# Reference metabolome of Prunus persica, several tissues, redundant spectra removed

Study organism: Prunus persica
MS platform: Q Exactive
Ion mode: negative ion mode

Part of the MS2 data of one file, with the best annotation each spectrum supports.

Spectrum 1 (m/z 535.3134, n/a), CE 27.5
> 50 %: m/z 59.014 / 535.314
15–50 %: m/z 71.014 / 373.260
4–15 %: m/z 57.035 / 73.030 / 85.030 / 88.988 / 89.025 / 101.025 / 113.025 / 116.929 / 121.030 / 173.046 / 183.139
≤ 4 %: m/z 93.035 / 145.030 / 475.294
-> Ion C26H47O11-, likely [M-H]- of C26H48O11; structure open.
Peak formulas, by exact mass: 57.035 C3H5O-; 59.014 C2H3O2-; 71.014 C3H3O2-; 73.030 C3H5O2-; 85.030 C4H5O2-; 88.988 C2HO4-; 89.025 C3H5O3-; 93.035 C6H5O-; 101.025 C4H5O3-; 113.025 C5H5O3-; 121.030 C7H5O2-; 145.030 C9H5O2-; 173.046 C7H9O5-; 183.139 C11H19O2-; 373.260 C20H37O6-; 535.314 C26H47O11- precursor

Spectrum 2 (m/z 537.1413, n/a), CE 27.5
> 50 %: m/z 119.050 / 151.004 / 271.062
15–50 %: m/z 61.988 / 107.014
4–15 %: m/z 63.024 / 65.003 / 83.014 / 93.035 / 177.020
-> Ion formula C28H25O11-; adduct and structure open. Class: Flavonoids.
Peak formulas, by exact mass: 63.024 C5H3-; 65.003 C4HO-; 83.014 C4H3O2-; 93.035 C6H5O-; 119.050 C8H7O-; 177.020 C9H5O4-; 271.062 C15H11O5-

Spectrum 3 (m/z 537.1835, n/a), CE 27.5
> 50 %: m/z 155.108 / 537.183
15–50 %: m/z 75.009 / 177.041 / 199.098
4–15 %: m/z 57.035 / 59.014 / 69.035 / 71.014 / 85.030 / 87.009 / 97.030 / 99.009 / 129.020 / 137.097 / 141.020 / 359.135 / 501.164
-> Ion C22H33O15-, likely [M-H]- of C22H34O15; structure open.
Peak formulas, by exact mass: 57.035 C3H5O-; 59.014 C2H3O2-; 69.035 C4H5O-; 71.014 C3H3O2-; 75.009 C2H3O3-; 85.030 C4H5O2-; 87.009 C3H3O3-; 97.030 C5H5O2-; 99.009 C4H3O3-; 129.020 C5H5O4-; 137.097 C9H13O-; 141.020 C6H5O4-; 155.108 C9H15O2-; 177.041 C6H9O6-; 199.098 C10H15O4-; 359.135 C16H23O9-; 537.183 C22H33O15- precursor

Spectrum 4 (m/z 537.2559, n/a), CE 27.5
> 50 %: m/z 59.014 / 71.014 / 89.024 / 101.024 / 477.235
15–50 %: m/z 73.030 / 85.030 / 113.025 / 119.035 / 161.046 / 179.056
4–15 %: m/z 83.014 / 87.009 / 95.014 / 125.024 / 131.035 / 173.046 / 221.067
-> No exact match. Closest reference: a known compound, CC(C)=CCCC(C)=CCOC1OC(COC2OCC(O)(CO)C2O)C(O)C(O)C1O ([M+CH3COO]- 507.2447), shifted by +30.0106 (+CH2O). So [M+CH3COO]- of C22H38O11. The formula is firmer than the structure.
Peak formulas, by exact mass: 59.014 C2H3O2-; 71.014 C3H3O2-; 73.030 C3H5O2-; 89.024 C3H5O3-; 101.024 C4H5O3-; 113.025 C5H5O3-; 119.035 C4H7O4-; 125.024 C6H5O3-; 131.035 C5H7O4-; 161.046 C6H9O5-; 173.046 C7H9O5-; 179.056 C6H11O6-; 221.067 C8H13O7-; 477.235 C22H37O11-

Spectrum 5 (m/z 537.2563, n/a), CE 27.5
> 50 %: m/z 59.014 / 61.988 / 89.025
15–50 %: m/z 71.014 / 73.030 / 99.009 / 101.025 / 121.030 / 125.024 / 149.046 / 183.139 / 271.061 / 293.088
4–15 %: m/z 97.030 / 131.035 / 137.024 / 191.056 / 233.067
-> Ion formula C24H41O13-; adduct and structure open.
Peak formulas, by exact mass: 59.014 C2H3O2-; 71.014 C3H3O2-; 73.030 C3H5O2-; 89.025 C3H5O3-; 97.030 C5H5O2-; 99.009 C4H3O3-; 101.025 C4H5O3-; 121.030 C7H5O2-; 125.024 C6H5O3-; 131.035 C5H7O4-; 137.024 C7H5O3-; 149.046 C5H9O5-; 183.139 C11H19O2-; 191.056 C7H11O6-; 233.067 C9H13O7-; 271.061 C15H11O5-; 293.088 C11H17O9-

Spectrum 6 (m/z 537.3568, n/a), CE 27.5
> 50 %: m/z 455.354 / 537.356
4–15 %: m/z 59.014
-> Unknown.

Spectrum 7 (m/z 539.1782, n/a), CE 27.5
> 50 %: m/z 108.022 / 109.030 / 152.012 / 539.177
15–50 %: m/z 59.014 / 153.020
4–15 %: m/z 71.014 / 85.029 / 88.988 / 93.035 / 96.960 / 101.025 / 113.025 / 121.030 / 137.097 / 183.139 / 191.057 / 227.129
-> Ion C25H31O13-, likely [M-H]- of C25H32O13; structure open.
Peak formulas, by exact mass: 59.014 C2H3O2-; 71.014 C3H3O2-; 85.029 C4H5O2-; 88.988 C2HO4-; 93.035 C6H5O-; 101.025 C4H5O3-; 108.022 C6H4O2-•; 109.030 C6H5O2-; 113.025 C5H5O3-; 121.030 C7H5O2-; 137.097 C9H13O-; 152.012 C7H4O4-•; 153.020 C7H5O4-; 183.139 C11H19O2-; 191.057 C7H11O6-; 227.129 C12H19O4-; 539.177 C25H31O13- precursor

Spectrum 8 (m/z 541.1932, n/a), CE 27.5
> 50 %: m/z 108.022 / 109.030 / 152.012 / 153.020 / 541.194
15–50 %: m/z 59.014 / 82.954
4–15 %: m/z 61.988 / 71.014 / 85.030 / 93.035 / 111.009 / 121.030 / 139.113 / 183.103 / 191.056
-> Ion formula C25H33O13-; adduct and structure open.
Peak formulas, by exact mass: 59.014 C2H3O2-; 71.014 C3H3O2-; 85.030 C4H5O2-; 93.035 C6H5O-; 108.022 C6H4O2-•; 109.030 C6H5O2-; 111.009 C5H3O3-; 121.030 C7H5O2-; 139.113 C9H15O-; 152.012 C7H4O4-•; 153.020 C7H5O4-; 183.103 C10H15O3-; 191.056 C7H11O6-; 541.194 C25H33O13- precursor

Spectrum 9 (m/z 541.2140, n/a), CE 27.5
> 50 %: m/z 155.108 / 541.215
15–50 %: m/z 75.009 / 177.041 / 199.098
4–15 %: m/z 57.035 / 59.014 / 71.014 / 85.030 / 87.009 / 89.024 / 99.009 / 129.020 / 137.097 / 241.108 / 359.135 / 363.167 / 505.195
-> Ion formula C22H37O15-; adduct and structure open.
Peak formulas, by exact mass: 57.035 C3H5O-; 59.014 C2H3O2-; 71.014 C3H3O2-; 75.009 C2H3O3-; 85.030 C4H5O2-; 87.009 C3H3O3-; 89.024 C3H5O3-; 99.009 C4H3O3-; 129.020 C5H5O4-; 137.097 C9H13O-; 155.108 C9H15O2-; 177.041 C6H9O6-; 199.098 C10H15O4-; 241.108 C12H17O5-; 359.135 C16H23O9-; 363.167 C16H27O9-; 505.195 C22H33O13-; 541.215 C22H37O15- precursor

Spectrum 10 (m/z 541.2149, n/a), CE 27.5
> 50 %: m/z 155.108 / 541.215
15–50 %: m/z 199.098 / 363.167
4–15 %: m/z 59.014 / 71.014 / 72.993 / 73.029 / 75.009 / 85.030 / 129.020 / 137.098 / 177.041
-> Ion C22H37O15-, likely [M-H]- of C22H38O15; structure open.
Peak formulas, by exact mass: 59.014 C2H3O2-; 71.014 C3H3O2-; 72.993 C2HO3-; 73.029 C3H5O2-; 75.009 C2H3O3-; 85.030 C4H5O2-; 129.020 C5H5O4-; 137.098 C9H13O-; 155.108 C9H15O2-; 177.041 C6H9O6-; 199.098 C10H15O4-; 363.167 C16H27O9-; 541.215 C22H37O15- precursor

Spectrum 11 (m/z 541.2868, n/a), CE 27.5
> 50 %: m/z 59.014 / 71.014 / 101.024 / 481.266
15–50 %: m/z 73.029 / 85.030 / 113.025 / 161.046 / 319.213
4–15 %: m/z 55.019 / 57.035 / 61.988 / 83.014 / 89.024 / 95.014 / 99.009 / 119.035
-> Ion formula C24H45O13-; adduct and structure open.
Peak formulas, by exact mass: 55.019 C3H3O-; 57.035 C3H5O-; 59.014 C2H3O2-; 71.014 C3H3O2-; 73.029 C3H5O2-; 83.014 C4H3O2-; 85.030 C4H5O2-; 89.024 C3H5O3-; 95.014 C5H3O2-; 99.009 C4H3O3-; 101.024 C4H5O3-; 113.025 C5H5O3-; 119.035 C4H7O4-; 161.046 C6H9O5-; 319.213 C16H31O6-; 481.266 C22H41O11-

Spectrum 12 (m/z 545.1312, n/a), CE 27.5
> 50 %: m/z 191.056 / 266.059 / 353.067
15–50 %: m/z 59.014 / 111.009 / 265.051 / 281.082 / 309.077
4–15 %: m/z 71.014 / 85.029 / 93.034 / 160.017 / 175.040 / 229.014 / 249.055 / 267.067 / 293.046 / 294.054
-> Ion C26H25O13-, likely [M-H]- of C26H26O13; structure open.
Peak formulas, by exact mass: 59.014 C2H3O2-; 71.014 C3H3O2-; 85.029 C4H5O2-; 93.034 C6H5O-; 111.009 C5H3O3-; 175.040 C10H7O3-; 191.056 C7H11O6-; 249.055 C16H9O3-; 265.051 C16H9O4-; 266.059 C16H10O4-•; 267.067 C16H11O4-; 281.082 C17H13O4-; 293.046 C17H9O5-; 294.054 C17H10O5-•; 309.077 C18H13O5-; 353.067 C19H13O7-
Possible structures for C26H26O13 [M-H]- (probability): 0.12 COC(=O)C1c2cc(C=CC(=O)OC3CC(O)(C(=O)O)CC(O)C3O)cc(O)c2OC1c1ccc(O)c(O)c1; 0.08 COc1cc(C2c3cc(O)c(O)cc3C=C(C(=O)OC3C(CC(=O)O)OCC(O)C3O)C2C(=O)O)ccc1O (in silico); 0.80 not listed
